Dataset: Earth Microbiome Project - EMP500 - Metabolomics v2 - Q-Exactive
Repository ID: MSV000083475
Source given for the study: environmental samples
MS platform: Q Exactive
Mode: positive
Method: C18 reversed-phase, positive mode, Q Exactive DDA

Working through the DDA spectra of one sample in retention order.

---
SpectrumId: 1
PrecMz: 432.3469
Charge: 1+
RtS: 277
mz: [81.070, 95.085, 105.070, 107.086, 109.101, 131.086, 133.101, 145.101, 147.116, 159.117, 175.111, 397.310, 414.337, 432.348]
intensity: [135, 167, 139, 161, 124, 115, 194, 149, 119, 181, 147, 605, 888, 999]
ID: Composition C27H46NO3+; not identified further. Likely class: Steroids and steroid derivatives.
Fragment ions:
- 81.070 C6H9+
- 95.085 C7H11+
- 105.070 C8H9+
- 107.086 C8H11+
- 109.101 C8H13+
- 131.086 C10H11+
- 133.101 C10H13+
- 145.101 C11H13+
- 147.116 C11H15+
- 159.117 C12H15+
- 175.111 C12H15O+
- 397.310 C27H41O2+ (H2O + NH3 lost)
- 414.337 C27H44NO2+ (H2O lost)
- 432.348 C27H46NO3+ precursor

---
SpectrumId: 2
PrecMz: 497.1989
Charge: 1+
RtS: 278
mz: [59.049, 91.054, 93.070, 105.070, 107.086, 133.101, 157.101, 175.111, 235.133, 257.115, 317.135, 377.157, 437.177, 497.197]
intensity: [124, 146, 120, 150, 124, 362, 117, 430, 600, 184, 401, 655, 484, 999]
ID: Ion C22H34NaO11+, likely [M+Na]+ of C22H34O11; structure open.
Fragment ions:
- 59.049 C3H7O+
- 91.054 C7H7+
- 93.070 C7H9+
- 105.070 C8H9+
- 107.086 C8H11+
- 133.101 C10H13+
- 157.101 C12H13+
- 175.111 C12H15O+
- 235.133 C14H19O3+
- 257.115 C14H18NaO3+
- 317.135 C16H22NaO5+ (C6H12O6 lost)
- 377.157 C18H26NaO7+ (C4H8O4 lost)
- 437.177 C20H30NaO9+ (C2H4O2 lost)
- 497.197 C22H34NaO11+ precursor

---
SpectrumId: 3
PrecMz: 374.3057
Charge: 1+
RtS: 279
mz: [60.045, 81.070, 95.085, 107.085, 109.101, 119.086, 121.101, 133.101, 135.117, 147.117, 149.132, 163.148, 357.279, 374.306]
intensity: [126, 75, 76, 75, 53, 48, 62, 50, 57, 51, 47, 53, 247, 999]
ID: Composition C24H40NO2+; not identified further. Likely class: Steroids and steroid derivatives.
Fragment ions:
- 60.045 C2H6NO+
- 81.070 C6H9+
- 95.085 C7H11+
- 107.085 C8H11+
- 109.101 C8H13+
- 119.086 C9H11+
- 121.101 C9H13+
- 133.101 C10H13+
- 135.117 C10H15+
- 147.117 C11H15+
- 149.132 C11H17+
- 163.148 C12H19+
- 357.279 C24H37O2+ (NH3 lost)
- 374.306 C24H40NO2+ precursor

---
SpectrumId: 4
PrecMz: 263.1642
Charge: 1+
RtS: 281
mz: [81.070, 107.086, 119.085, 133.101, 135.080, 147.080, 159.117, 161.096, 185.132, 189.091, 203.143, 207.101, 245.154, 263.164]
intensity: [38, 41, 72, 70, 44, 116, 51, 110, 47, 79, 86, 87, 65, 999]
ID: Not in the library, but it fragments like Eremofortin B (CC(C)=C1CC2(C)C(=CC1=O)C1OC1C(O)C2C) offset by +14.0157 = +CH2. 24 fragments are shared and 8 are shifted. Likely C16H22O3, observed as [M+H]+. Treat the relationship as a lead only.
Fragment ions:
- 107.086 C8H11+ (C8H12O3 lost)
- 119.085 C9H11+ (C7H12O3 lost)
- 133.101 C10H13+ (C6H10O3 lost)
- 135.080 C9H11O+ (C7H12O2 lost)
- 147.080 C10H11O+ (C6H12O2 lost)
- 159.117 C12H15+ (C4H8O3 lost)
- 161.096 C11H13O+ (C5H10O2 lost)
- 185.132 C14H17+ (C2H6O3 lost)
- 189.091 C12H13O2+ (C4H10O lost)
- 203.143 C14H19O+ (C2H4O2 lost)
- 207.101 C12H15O3+ (C4H8 lost)
- 245.154 C16H21O2+ (H2O lost)
- 263.164 C16H23O3+ precursor

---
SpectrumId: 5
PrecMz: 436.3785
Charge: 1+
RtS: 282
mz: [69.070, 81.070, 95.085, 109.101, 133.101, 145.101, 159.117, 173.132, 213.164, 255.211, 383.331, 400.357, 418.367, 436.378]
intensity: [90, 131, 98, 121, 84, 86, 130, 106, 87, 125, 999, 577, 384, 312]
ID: Composition C27H50NO3+; not identified further. Likely class: Steroids and steroid derivatives.
Fragment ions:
- 69.070 C5H9+
- 81.070 C6H9+
- 95.085 C7H11+
- 109.101 C8H13+
- 133.101 C10H13+
- 145.101 C11H13+
- 159.117 C12H15+
- 173.132 C13H17+
- 213.164 C16H21+
- 383.331 C27H43O+ (2 H2O + NH3 lost)
- 400.357 C27H46NO+ (2 H2O lost)
- 418.367 C27H48NO2+ (H2O lost)
- 436.378 C27H50NO3+ precursor

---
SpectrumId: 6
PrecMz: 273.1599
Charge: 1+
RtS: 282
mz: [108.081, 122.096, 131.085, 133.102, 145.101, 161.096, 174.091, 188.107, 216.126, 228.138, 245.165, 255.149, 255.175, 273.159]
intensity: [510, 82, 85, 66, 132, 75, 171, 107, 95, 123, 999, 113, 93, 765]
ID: Ion C16H21N2O2+, likely [M+H]+ of C16H20N2O2; structure open.
Fragment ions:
- 108.081 C7H10N+ (C9H11NO2 lost)
- 122.096 C8H12N+ (C8H9NO2 lost)
- 131.085 C10H11+ (C6H10N2O2 lost)
- 133.102 C10H13+ (C6H8N2O2 lost)
- 145.101 C11H13+ (C5H8N2O2 lost)
- 161.096 C11H13O+ (C5H8N2O lost)
- 174.091 C11H12NO+ (C5H9NO lost)
- 188.107 C12H14NO+ (C4H7NO lost)
- 228.138 C15H18NO+ (CH3NO lost)
- 245.165 C15H21N2O+ (CO lost)
- 255.149 C16H19N2O+ (H2O lost)
- 273.159 C16H21N2O2+ precursor

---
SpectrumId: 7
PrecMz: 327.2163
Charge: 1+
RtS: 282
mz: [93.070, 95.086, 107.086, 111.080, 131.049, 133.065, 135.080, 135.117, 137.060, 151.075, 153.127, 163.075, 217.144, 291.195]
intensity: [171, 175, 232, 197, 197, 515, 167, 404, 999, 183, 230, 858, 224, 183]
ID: Best ion formula, uncertain: C18H31O5+.
Fragment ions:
- 93.070 C7H9+
- 95.086 C7H11+
- 107.086 C8H11+
- 111.080 C7H11O+
- 131.049 C9H7O+ (C9H24O4 lost)
- 133.065 C9H9O+ (C9H22O4 lost)
- 135.080 C9H11O+ (C9H20O4 lost)
- 135.117 C10H15+ (C8H16O5 lost)
- 137.060 C8H9O2+ (C10H22O3 lost)
- 151.075 C9H11O2+ (C9H20O3 lost)
- 153.127 C10H17O+ (C8H14O4 lost)
- 163.075 C10H11O2+ (C8H20O3 lost)
- 217.144 C11H21O4+ (C7H10O lost)
- 291.195 C18H27O3+ (2 H2O lost)

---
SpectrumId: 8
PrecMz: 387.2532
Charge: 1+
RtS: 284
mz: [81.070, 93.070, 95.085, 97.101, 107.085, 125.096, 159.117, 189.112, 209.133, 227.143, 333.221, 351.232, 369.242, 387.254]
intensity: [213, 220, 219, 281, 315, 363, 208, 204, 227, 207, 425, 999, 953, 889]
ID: Composition C24H35O4+; not identified further. Likely class: Steroids and steroid derivatives.
Fragment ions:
- 81.070 C6H9+
- 93.070 C7H9+
- 95.085 C7H11+
- 97.101 C7H13+
- 107.085 C8H11+
- 125.096 C8H13O+
- 159.117 C12H15+
- 189.112 C9H17O4+ (C15H18 lost)
- 209.133 C16H17+ (C8H18O4 lost)
- 227.143 C16H19O+ (C8H16O3 lost)
- 333.221 C24H29O+ (3 H2O lost)
- 351.232 C24H31O2+ (2 H2O lost)
- 369.242 C24H33O3+ (H2O lost)
- 387.254 C24H35O4+ precursor

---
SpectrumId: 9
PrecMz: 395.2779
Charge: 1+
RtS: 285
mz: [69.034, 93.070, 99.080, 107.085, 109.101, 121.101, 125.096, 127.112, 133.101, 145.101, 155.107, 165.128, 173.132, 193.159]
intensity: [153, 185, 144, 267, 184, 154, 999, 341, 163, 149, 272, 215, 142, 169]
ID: Composition C23H39O5+; not identified further.
Fragment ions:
- 69.034 C4H5O+
- 93.070 C7H9+
- 99.080 C6H11O+
- 107.085 C8H11+
- 109.101 C8H13+
- 121.101 C9H13+
- 125.096 C8H13O+
- 127.112 C8H15O+
- 133.101 C10H13+
- 145.101 C11H13+
- 155.107 C9H15O2+
- 165.128 C11H17O+
- 173.132 C13H17+
- 193.159 C13H21O+

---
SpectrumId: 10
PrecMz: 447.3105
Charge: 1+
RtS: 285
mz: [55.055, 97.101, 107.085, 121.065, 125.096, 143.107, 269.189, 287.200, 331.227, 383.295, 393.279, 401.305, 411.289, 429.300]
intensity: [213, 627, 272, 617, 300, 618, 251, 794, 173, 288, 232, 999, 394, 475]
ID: Composition C27H43O5+; not identified further. Likely class: Steroids and steroid derivatives.
Fragment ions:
- 55.055 C4H7+
- 97.101 C7H13+
- 107.085 C8H11+
- 121.065 C8H9O+
- 125.096 C8H13O+
- 143.107 C8H15O2+
- 269.189 C19H25O+ (C8H18O4 lost)
- 287.200 C19H27O2+ (C8H16O3 lost)
- 331.227 C21H31O3+ (C6H12O2 lost)
- 383.295 C26H39O2+ (CH2O2 + H2O lost)
- 393.279 C27H37O2+ (3 H2O lost)
- 401.305 C26H41O3+ (CH2O2 lost)
- 411.289 C27H39O3+ (2 H2O lost)
- 429.300 C27H41O4+ (H2O lost)

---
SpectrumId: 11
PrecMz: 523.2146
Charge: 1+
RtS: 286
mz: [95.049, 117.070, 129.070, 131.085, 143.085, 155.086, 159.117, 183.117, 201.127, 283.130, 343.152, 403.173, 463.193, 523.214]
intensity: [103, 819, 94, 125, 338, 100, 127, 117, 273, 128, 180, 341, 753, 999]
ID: Ion C24H36NaO11+, likely [M+Na]+ of C24H36O11; structure open.
Fragment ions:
- 95.049 C6H7O+
- 117.070 C9H9+
- 129.070 C10H9+
- 131.085 C10H11+
- 143.085 C11H11+
- 155.086 C12H11+
- 159.117 C12H15+
- 183.117 C14H15+
- 201.127 C14H17O+
- 283.130 C16H20NaO3+
- 343.152 C18H24NaO5+ (C6H12O6 lost)
- 403.173 C20H28NaO7+ (C4H8O4 lost)
- 463.193 C22H32NaO9+ (C2H4O2 lost)
- 523.214 C24H36NaO11+ precursor

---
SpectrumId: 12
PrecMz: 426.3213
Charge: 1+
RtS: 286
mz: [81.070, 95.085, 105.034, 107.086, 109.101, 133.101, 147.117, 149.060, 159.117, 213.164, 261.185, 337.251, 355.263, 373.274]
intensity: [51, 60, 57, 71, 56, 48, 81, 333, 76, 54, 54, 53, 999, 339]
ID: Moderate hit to cholic acid, CC(CCC(=O)O)C1CCC2C3C(O)CC4CC(O)CCC4(C)C3CC(O)C12C; C24H40O5 as [M+NH4]+. The formula is firmer than the structure. Belongs to Lipids and lipid-like molecules > Steroids and steroid derivatives.
Fragment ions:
- 81.070 C6H9+
- 95.085 C7H11+
- 107.086 C8H11+
- 109.101 C8H13+
- 133.101 C10H13+
- 147.117 C11H15+
- 159.117 C12H15+
- 213.164 C16H21+
- 355.263 C24H35O2+ (H9NO3 lost)
- 373.274 C24H37O3+ (2 H2O + NH3 lost)

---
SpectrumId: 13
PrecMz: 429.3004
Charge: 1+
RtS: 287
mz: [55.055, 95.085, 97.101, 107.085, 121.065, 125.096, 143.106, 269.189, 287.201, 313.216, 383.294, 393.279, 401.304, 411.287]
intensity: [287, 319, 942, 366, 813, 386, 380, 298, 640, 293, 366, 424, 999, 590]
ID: Composition C27H41O4+; not identified further. Likely class: Steroids and steroid derivatives.
Fragment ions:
- 55.055 C4H7+
- 95.085 C7H11+
- 97.101 C7H13+
- 107.085 C8H11+
- 121.065 C8H9O+
- 125.096 C8H13O+
- 143.106 C8H15O2+
- 269.189 C19H25O+ (C8H16O3 lost)
- 287.201 C19H27O2+ (C8H14O2 lost)
- 313.216 C21H29O2+ (C6H12O2 lost)
- 383.294 C26H39O2+ (CH2O2 lost)
- 393.279 C27H37O2+ (2 H2O lost)
- 401.304 C26H41O3+ (CO lost)

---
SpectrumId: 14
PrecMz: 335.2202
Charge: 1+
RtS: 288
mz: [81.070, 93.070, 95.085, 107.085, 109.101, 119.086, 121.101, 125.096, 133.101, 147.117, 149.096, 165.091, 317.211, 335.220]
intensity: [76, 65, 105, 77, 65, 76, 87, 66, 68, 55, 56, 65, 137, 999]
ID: Composition C20H31O4+; not identified further.
Fragment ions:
- 81.070 C6H9+
- 93.070 C7H9+
- 95.085 C7H11+
- 107.085 C8H11+
- 109.101 C8H13+
- 119.086 C9H11+
- 121.101 C9H13+
- 125.096 C8H13O+
- 133.101 C10H13+
- 147.117 C11H15+ (C9H16O4 lost)
- 149.096 C10H13O+ (C10H18O3 lost)
- 165.091 C10H13O2+ (C10H18O2 lost)
- 317.211 C20H29O3+ (H2O lost)
- 335.220 C20H31O4+ precursor

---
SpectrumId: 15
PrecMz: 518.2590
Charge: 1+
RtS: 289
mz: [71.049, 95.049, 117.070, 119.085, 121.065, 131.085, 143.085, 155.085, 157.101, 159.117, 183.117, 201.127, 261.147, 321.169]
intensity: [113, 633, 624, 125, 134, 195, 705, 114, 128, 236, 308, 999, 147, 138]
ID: Ion C24H40NO11+, likely [M+NH4]+ of C24H36O11; structure open.
Fragment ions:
- 71.049 C4H7O+
- 95.049 C6H7O+
- 117.070 C9H9+
- 119.085 C9H11+
- 121.065 C8H9O+
- 131.085 C10H11+
- 143.085 C11H11+
- 155.085 C12H11+
- 157.101 C12H13+
- 159.117 C12H15+
- 183.117 C14H15+
- 201.127 C14H17O+
- 321.169 C18H25O5+ (C6H15NO6 lost)

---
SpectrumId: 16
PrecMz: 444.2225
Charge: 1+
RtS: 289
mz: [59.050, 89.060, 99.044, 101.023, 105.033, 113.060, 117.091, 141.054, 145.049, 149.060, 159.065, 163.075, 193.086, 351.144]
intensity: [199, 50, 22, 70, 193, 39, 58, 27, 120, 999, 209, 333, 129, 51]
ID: Ion C21H34NO9+, likely [M+NH4]+ of C21H30O9; structure open. Likely class: Benzene and substituted derivatives.
Fragment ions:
- 59.050 C3H7O+
- 89.060 C4H9O2+
- 101.023 C4H5O3+
- 105.033 C7H5O+
- 117.091 C6H13O2+
- 145.049 C6H9O4+
- 149.060 C9H9O2+
- 159.065 C7H11O4+
- 163.075 C10H11O2+
- 193.086 C11H13O3+
- 351.144 C18H23O7+ (C3H11NO2 lost)

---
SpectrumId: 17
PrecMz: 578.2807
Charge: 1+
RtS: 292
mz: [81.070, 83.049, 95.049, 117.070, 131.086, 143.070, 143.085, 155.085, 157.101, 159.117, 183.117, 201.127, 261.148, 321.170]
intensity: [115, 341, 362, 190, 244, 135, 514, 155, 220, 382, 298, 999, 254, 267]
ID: Ion C26H44NO13+, likely [M+NH4]+ of C26H40O13; structure open.
Fragment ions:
- 81.070 C6H9+
- 83.049 C5H7O+
- 95.049 C6H7O+
- 117.070 C9H9+
- 131.086 C10H11+
- 143.070 C7H11O3+
- 143.085 C11H11+
- 155.085 C12H11+
- 157.101 C12H13+
- 159.117 C12H15+
- 183.117 C14H15+
- 201.127 C14H17O+
- 261.148 C16H21O3+
- 321.170 C18H25O5+

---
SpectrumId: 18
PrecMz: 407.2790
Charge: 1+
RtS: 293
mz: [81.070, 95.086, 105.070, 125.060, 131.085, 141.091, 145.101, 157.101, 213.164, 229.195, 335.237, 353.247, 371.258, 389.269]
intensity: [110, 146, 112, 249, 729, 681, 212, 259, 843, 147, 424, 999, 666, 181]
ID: Tentative: 3-alpha-7-beta-12-keto (C24H38O5, [M+H]+), CC(CCC(=O)O)C1CCC2C3C(O)CC4CC(O)CCC4(C)C3CC(=O)C12C, or a close isomer. The spectrum does not separate it from CC(CCC(=O)O)C1CCC2C3C(=O)C(O)C4CC(O)CCC4(C)C3CCC12C. Compound class: Lipids and lipid-like molecules > Steroids and steroid derivatives.
Fragment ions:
- 81.070 C6H9+
- 95.086 C7H11+
- 105.070 C8H9+
- 131.085 C10H11+
- 145.101 C11H13+
- 157.101 C12H13+
- 213.164 C16H21+ (C8H18O5 lost)
- 335.237 C24H31O+ (H8O4 lost)
- 353.247 C24H33O2+ (3 H2O lost)
- 371.258 C24H35O3+ (2 H2O lost)
- 389.269 C24H37O4+ (H2O lost)

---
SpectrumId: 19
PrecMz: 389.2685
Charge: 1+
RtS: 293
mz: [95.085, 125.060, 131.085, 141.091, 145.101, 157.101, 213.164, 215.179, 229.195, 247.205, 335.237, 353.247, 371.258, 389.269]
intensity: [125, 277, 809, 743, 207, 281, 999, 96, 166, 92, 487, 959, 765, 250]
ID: Composition C24H37O4+; not identified further. Likely class: Steroids and steroid derivatives. May be an in-source fragment of 18.
Fragment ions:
- 95.085 C7H11+
- 125.060 C7H9O2+
- 131.085 C10H11+
- 141.091 C8H13O2+
- 145.101 C11H13+
- 157.101 C12H13+
- 213.164 C16H21+ (C8H16O4 lost)
- 215.179 C16H23+ (C8H14O4 lost)
- 229.195 C17H25+ (C7H12O4 lost)
- 247.205 C17H27O+ (C7H10O3 lost)
- 335.237 C24H31O+ (3 H2O lost)
- 353.247 C24H33O2+ (2 H2O lost)
- 371.258 C24H35O3+ (H2O lost)
- 389.269 C24H37O4+ precursor

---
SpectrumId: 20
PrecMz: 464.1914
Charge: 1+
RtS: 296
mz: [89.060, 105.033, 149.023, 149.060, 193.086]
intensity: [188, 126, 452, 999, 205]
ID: Ion C23H30NO9+, likely [M+NH4]+ of C23H26O9; structure open. Likely class: Benzene and substituted derivatives.
Chance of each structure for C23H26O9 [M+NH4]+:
- O=C(OCCOCCOC(=O)c1ccccc1C(=O)OCCOCCO)c1ccccc1 (in silico) 0.23
- something else 0.77
Fragment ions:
- 89.060 C4H9O2+
- 105.033 C7H5O+
- 149.023 C8H5O3+
- 149.060 C9H9O2+
- 193.086 C11H13O3+

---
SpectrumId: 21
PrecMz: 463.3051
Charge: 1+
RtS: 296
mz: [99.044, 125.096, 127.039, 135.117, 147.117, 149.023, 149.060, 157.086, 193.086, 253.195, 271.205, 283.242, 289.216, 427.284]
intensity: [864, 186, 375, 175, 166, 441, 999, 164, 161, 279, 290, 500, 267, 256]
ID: Composition C27H43O6+; not identified further.
Fragment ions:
- 99.044 C5H7O2+
- 125.096 C8H13O+
- 127.039 C6H7O3+
- 135.117 C10H15+
- 147.117 C11H15+
- 149.023 C8H5O3+
- 149.060 C9H9O2+
- 157.086 C8H13O3+
- 193.086 C11H13O3+
- 253.195 C19H25+
- 271.205 C19H27O+ (C8H16O5 lost)
- 283.242 C21H31+ (C6H12O6 lost)
- 289.216 C19H29O2+ (C8H14O4 lost)
- 427.284 C27H39O4+ (2 H2O lost)

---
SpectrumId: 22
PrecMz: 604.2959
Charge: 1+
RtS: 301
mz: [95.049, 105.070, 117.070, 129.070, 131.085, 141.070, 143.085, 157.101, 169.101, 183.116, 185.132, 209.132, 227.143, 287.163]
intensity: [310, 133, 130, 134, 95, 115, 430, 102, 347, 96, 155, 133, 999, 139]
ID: Ion C28H46NO13+, likely [M+NH4]+ of C28H42O13; structure open.
Fragment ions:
- 95.049 C6H7O+
- 105.070 C8H9+
- 117.070 C9H9+
- 129.070 C10H9+
- 131.085 C10H11+
- 141.070 C11H9+
- 143.085 C11H11+
- 157.101 C12H13+
- 169.101 C13H13+
- 183.116 C14H15+
- 185.132 C14H17+
- 209.132 C16H17+
- 227.143 C16H19O+
- 287.163 C18H23O3+

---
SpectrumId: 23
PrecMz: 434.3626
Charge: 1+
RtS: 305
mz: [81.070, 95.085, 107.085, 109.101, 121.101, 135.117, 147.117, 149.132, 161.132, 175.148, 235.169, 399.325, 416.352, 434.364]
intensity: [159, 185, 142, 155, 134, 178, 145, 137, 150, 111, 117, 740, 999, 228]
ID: Composition C27H48NO3+; not identified further. Likely class: Steroids and steroid derivatives.
Fragment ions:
- 81.070 C6H9+
- 95.085 C7H11+
- 107.085 C8H11+
- 109.101 C8H13+
- 121.101 C9H13+
- 135.117 C10H15+
- 147.117 C11H15+
- 149.132 C11H17+
- 161.132 C12H17+
- 175.148 C13H19+
- 235.169 C15H23O2+ (C12H25NO lost)
- 399.325 C27H43O2+ (H2O + NH3 lost)
- 416.352 C27H46NO2+ (H2O lost)
- 434.364 C27H48NO3+ precursor

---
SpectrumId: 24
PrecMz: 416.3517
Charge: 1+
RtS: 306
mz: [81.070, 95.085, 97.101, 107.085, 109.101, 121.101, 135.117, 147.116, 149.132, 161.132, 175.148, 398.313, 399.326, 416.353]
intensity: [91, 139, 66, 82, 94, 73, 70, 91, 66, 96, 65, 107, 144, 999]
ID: Composition C27H46NO2+; not identified further. Likely class: Steroids and steroid derivatives.
Fragment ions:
- 81.070 C6H9+
- 95.085 C7H11+
- 97.101 C7H13+
- 107.085 C8H11+
- 109.101 C8H13+
- 121.101 C9H13+
- 135.117 C10H15+
- 147.116 C11H15+
- 149.132 C11H17+
- 161.132 C12H17+
- 175.148 C13H19+
- 399.326 C27H43O2+ (NH3 lost)
- 416.353 C27H46NO2+ precursor

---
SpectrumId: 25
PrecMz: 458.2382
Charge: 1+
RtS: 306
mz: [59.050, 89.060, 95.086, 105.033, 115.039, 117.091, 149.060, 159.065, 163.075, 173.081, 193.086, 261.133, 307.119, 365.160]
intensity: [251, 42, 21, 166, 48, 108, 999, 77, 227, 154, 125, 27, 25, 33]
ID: Ion C22H36NO9+, likely [M+NH4]+ of C22H32O9; structure open. Likely class: Benzene and substituted derivatives.
Fragment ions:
- 59.050 C3H7O+
- 89.060 C4H9O2+
- 105.033 C7H5O+
- 115.039 C5H7O3+
- 117.091 C6H13O2+
- 149.060 C9H9O2+
- 159.065 C7H11O4+
- 163.075 C10H11O2+
- 173.081 C8H13O4+
- 193.086 C11H13O3+

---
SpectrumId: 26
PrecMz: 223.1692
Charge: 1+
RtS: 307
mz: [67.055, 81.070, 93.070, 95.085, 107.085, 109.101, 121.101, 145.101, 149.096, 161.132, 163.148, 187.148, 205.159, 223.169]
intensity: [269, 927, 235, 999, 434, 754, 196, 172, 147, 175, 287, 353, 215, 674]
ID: Composition C14H23O2+; not identified further.
Fragment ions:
- 67.055 C5H7+ (C9H16O2 lost)
- 81.070 C6H9+ (C8H14O2 lost)
- 93.070 C7H9+ (C7H14O2 lost)
- 95.085 C7H11+ (C7H12O2 lost)
- 107.085 C8H11+ (C6H12O2 lost)
- 109.101 C8H13+ (C6H10O2 lost)
- 121.101 C9H13+ (C5H10O2 lost)
- 145.101 C11H13+ (C3H10O2 lost)
- 149.096 C10H13O+ (C4H10O lost)
- 161.132 C12H17+ (C2H6O2 lost)
- 163.148 C12H19+ (C2H4O2 lost)
- 187.148 C14H19+ (2 H2O lost)
- 205.159 C14H21O+ (H2O lost)
- 223.169 C14H23O2+ precursor

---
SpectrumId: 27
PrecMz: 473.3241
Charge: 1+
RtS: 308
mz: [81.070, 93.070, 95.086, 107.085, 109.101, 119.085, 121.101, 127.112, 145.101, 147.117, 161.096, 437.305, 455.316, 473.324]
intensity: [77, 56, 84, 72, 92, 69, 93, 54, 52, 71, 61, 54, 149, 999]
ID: Composition C29H45O5+; not identified further.
Fragment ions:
- 81.070 C6H9+
- 93.070 C7H9+
- 95.086 C7H11+
- 107.085 C8H11+
- 109.101 C8H13+
- 119.085 C9H11+
- 121.101 C9H13+
- 127.112 C8H15O+
- 145.101 C11H13+
- 147.117 C11H15+
- 161.096 C11H13O+
- 437.305 C29H41O3+ (2 H2O lost)
- 455.316 C29H43O4+ (H2O lost)
- 473.324 C29H45O5+ precursor

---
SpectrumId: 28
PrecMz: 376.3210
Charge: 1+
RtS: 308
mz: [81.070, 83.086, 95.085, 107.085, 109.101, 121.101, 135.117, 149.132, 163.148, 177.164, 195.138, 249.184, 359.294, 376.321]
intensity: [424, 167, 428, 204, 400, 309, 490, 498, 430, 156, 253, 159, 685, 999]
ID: Composition C24H42NO2+; not identified further. Likely class: Steroids and steroid derivatives.
Fragment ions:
- 81.070 C6H9+
- 83.086 C6H11+
- 95.085 C7H11+
- 107.085 C8H11+
- 109.101 C8H13+
- 121.101 C9H13+
- 135.117 C10H15+
- 149.132 C11H17+
- 163.148 C12H19+
- 177.164 C13H21+ (C11H21NO2 lost)
- 195.138 C12H19O2+ (C12H23N lost)
- 249.184 C16H25O2+ (C8H17N lost)
- 359.294 C24H39O2+ (NH3 lost)
- 376.321 C24H42NO2+ precursor

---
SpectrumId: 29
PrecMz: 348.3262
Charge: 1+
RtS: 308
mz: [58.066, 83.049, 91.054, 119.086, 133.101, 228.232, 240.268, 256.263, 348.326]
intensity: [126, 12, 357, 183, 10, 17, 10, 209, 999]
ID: Composition C23H42NO+; not identified further. Likely class: Benzene and substituted derivatives.
Fragment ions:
- 58.066 C3H8N+
- 91.054 C7H7+
- 119.086 C9H11+
- 228.232 C14H30NO+ (C9H12 lost)
- 256.263 C16H34NO+ (C7H8 lost)
- 348.326 C23H42NO+ precursor

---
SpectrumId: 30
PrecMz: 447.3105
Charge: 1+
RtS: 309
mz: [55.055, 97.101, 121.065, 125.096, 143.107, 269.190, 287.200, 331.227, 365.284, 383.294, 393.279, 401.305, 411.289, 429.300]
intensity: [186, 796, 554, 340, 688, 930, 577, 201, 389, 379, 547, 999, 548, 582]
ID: Composition C27H43O5+; not identified further. Likely class: Steroids and steroid derivatives.
Fragment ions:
- 55.055 C4H7+
- 97.101 C7H13+
- 121.065 C8H9O+
- 125.096 C8H13O+
- 143.107 C8H15O2+
- 269.190 C19H25O+ (C8H18O4 lost)
- 287.200 C19H27O2+ (C8H16O3 lost)
- 331.227 C21H31O3+ (C6H12O2 lost)
- 365.284 C26H37O+ (CH6O4 lost)
- 383.294 C26H39O2+ (CH2O2 + H2O lost)
- 393.279 C27H37O2+ (3 H2O lost)
- 401.305 C26H41O3+ (CH2O2 lost)
- 411.289 C27H39O3+ (2 H2O lost)
- 429.300 C27H41O4+ (H2O lost)

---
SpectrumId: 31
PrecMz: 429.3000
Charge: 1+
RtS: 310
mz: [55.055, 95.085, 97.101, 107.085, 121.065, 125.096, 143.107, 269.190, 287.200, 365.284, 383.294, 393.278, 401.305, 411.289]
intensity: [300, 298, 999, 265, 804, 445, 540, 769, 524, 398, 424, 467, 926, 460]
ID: Composition C27H41O4+; not identified further. Likely class: Steroids and steroid derivatives.
Fragment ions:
- 55.055 C4H7+
- 95.085 C7H11+
- 97.101 C7H13+
- 107.085 C8H11+
- 121.065 C8H9O+
- 125.096 C8H13O+
- 143.107 C8H15O2+
- 269.190 C19H25O+ (C8H16O3 lost)
- 287.200 C19H27O2+ (C8H14O2 lost)
- 365.284 C26H37O+ (CH2O2 + H2O lost)
- 383.294 C26H39O2+ (CH2O2 lost)
- 393.278 C27H37O2+ (2 H2O lost)
- 401.305 C26H41O3+ (CO lost)
- 411.289 C27H39O3+ (H2O lost)

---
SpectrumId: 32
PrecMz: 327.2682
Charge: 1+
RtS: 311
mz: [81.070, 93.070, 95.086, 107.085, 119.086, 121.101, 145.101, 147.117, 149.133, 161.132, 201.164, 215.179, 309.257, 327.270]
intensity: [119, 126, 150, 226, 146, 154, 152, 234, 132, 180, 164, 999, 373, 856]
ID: Composition C23H35O+; not identified further. Likely class: Steroids and steroid derivatives.
Chance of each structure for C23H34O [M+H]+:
- C=C1C=CCC23CCC4C(CCC5CC(O)CCC54C)C2CCC13 0.07
- C#CC(C)C1CCC2C3CC=C4CC(O)CCC4(C)C3CCC12C 0.06
- CC1CC(O)CC2CCC3=C4CCC5CCCCC5C4=CCC3C12 0.03
- something else 0.84
Fragment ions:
- 81.070 C6H9+
- 93.070 C7H9+
- 95.086 C7H11+
- 107.085 C8H11+
- 119.086 C9H11+
- 121.101 C9H13+
- 145.101 C11H13+ (C12H22O lost)
- 147.117 C11H15+ (C12H20O lost)
- 149.133 C11H17+ (C12H18O lost)
- 161.132 C12H17+ (C11H18O lost)
- 201.164 C15H21+ (C8H14O lost)
- 215.179 C16H23+ (C7H12O lost)
- 309.257 C23H33+ (H2O lost)
- 327.270 C23H35O+ precursor

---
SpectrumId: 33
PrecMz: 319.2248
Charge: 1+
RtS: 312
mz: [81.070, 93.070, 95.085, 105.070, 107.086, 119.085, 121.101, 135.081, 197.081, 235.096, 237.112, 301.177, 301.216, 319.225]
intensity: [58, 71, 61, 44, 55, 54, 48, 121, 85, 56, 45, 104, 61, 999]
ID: Composition C18H32NaO3+; not identified further. Another ion of the same compound would help confirm this.
Fragment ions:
- 81.070 C6H9+
- 93.070 C7H9+
- 95.085 C7H11+
- 105.070 C8H9+
- 107.086 C8H11+
- 119.085 C9H11+
- 121.101 C9H13+ (C9H19NaO3 lost)
- 135.081 C9H11O+ (C9H21NaO2 lost)
- 319.225 C18H32NaO3+ precursor
